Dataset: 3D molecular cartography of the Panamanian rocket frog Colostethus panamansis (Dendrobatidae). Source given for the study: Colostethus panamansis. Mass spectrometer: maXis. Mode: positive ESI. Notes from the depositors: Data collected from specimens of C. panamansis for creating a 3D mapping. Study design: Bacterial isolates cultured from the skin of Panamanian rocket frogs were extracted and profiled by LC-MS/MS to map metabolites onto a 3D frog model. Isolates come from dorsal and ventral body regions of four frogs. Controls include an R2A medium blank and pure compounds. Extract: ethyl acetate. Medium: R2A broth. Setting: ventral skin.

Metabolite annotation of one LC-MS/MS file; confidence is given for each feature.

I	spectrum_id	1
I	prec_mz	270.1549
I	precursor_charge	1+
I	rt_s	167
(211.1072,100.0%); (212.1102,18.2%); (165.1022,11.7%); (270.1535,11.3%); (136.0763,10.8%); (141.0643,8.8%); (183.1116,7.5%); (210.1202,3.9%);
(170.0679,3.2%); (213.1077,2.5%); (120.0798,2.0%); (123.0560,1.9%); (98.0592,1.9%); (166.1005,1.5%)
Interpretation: Likely formula C11H19N5O3 ([M+H]+, ion C11H20N5O3+). Confidence 0.95.
Structure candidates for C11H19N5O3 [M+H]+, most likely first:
N=C(N)NCCCC1NC(=O)C2CC(O)CN2C1=O (in silico): 15%
NC(N)=NCCCC1NC2CCC(C(=O)O)N2C1=O (in silico): 3%
something else: 82%
Annotated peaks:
136.0763 = C8H10NO+
165.1022 = C9H13N2O+
211.1072 = C10H15N2O3+
270.1535 = C11H20N5O3+ precursor

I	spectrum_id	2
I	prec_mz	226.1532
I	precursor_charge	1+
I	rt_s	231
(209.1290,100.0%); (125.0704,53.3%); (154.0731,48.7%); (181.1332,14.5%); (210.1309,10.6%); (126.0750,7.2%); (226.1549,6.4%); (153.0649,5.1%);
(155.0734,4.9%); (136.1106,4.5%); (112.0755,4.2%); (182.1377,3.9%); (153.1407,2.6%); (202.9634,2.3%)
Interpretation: Likely formula C11H19N3O2 ([M+H]+, ion C11H20N3O2+). Confidence 0.90.
Structure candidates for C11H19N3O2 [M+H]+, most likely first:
NCCCCC1NC(=O)C2CCCN2C1=O: 39%
something else: 61%
Annotated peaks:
112.0755 = C6H10NO+
125.0704 = C6H9N2O+
136.1106 = C9H14N+
153.0649 = C7H9N2O2+
181.1332 = C10H17N2O+
209.1290 = C11H17N2O2+
226.1549 = C11H20N3O2+ precursor

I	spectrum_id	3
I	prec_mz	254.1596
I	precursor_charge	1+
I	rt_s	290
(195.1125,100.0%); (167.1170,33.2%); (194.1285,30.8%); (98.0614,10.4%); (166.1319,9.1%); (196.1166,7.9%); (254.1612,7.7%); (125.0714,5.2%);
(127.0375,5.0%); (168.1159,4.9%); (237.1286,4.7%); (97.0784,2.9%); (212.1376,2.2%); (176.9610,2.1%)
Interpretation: Likely formula C11H19N5O2 ([M+H]+, ion C11H20N5O2+). Confidence 0.96.
Structure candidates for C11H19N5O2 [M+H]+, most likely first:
Verpacamide A, NC(N)=NCCCC1NC(=O)C2CCCN2C1=O: 35%
something else: 65%
Annotated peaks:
98.0614 = C5H8NO+
125.0714 = C6H9N2O+
167.1170 = C9H15N2O+
194.1285 = C10H16N3O+
195.1125 = C10H15N2O2+
254.1612 = C11H20N5O2+ precursor

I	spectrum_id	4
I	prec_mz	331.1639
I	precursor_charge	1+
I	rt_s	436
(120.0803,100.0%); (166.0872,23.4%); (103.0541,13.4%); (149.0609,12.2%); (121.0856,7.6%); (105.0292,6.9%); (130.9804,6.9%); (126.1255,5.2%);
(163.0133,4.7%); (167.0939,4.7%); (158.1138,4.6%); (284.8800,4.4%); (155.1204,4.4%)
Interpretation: Ion formula C18H23N2O4+; adduct and structure open. Confidence 1.00.
Structure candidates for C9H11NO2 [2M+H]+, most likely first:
Phenylalanine, NC(Cc1ccccc1)C(=O)O: 30%
something else: 70%
Annotated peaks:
103.0541 = C8H7+
105.0292 = C2H5N2O3+
120.0803 = C8H10N+
149.0609 = C9H9O2+
166.0872 = C9H12NO2+

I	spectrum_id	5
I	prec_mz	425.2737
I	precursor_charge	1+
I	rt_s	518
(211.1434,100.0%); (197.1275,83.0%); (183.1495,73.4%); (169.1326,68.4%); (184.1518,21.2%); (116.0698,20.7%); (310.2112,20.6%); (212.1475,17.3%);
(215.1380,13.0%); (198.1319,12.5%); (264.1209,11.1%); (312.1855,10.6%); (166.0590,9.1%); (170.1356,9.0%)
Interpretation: Likely formula C21H36N4O5 ([M+H]+, ion C21H37N4O5+). Confidence 0.96.
Structure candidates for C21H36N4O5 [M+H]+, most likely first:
CC(C)CC(N)C(=O)N1CCCC1C(=O)NC(C(=O)N1CCCC1C(=O)O)C(C)C (in silico): 14%
CCC(C)C(N)C(=O)N1CCCC1C(=O)NC(C(=O)N1CCCC1C(=O)O)C(C)C (in silico): 4%
something else: 82%
Annotated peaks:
116.0698 = C5H10NO2+
169.1326 = C9H17N2O+
183.1495 = C10H19N2O+
197.1275 = C10H17N2O2+
211.1434 = C11H19N2O2+
215.1380 = C10H19N2O3+
264.1209 = C14H18NO4+
310.2112 = C16H28N3O3+

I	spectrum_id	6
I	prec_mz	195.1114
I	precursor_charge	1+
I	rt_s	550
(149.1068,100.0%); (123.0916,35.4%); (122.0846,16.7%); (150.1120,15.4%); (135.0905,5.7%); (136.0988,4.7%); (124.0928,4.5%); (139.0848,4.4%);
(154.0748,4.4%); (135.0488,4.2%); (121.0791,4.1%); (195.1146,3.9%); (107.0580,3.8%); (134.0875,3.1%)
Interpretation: Likely formula C10H14N2O2 ([M+H]+, ion C10H15N2O2+). Confidence 0.94.
Structure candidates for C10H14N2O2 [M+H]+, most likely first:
4-(5,6-dimethylpyrazin-2-yl)butanoic acid, Cc1ncc(CCCC(=O)O)nc1C: 10%
Cc1cnc(C)c(CCCC(=O)O)n1 (in silico): 7%
Cc1cnc(CCCC(=O)O)c(C)n1 (in silico): 4%
something else: 79%
Annotated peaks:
123.0916 = C7H11N2+
135.0905 = C8H11N2+
139.0848 = C7H11N2O+
149.1068 = C9H13N2+
195.1146 = C10H15N2O2+ precursor

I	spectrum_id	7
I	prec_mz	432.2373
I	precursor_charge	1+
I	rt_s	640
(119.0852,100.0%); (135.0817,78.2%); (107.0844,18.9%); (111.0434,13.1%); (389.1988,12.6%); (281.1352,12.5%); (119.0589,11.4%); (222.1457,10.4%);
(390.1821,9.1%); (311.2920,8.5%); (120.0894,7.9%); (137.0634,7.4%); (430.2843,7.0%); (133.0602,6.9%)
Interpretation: Ion formula C24H34NO6+; adduct and structure open. Confidence 0.94.
Annotated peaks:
107.0844 = C8H11+
111.0434 = C6H7O2+
119.0852 = C9H11+
135.0817 = C9H11O+
281.1352 = C15H21O5+
389.1988 = C22H29O6+
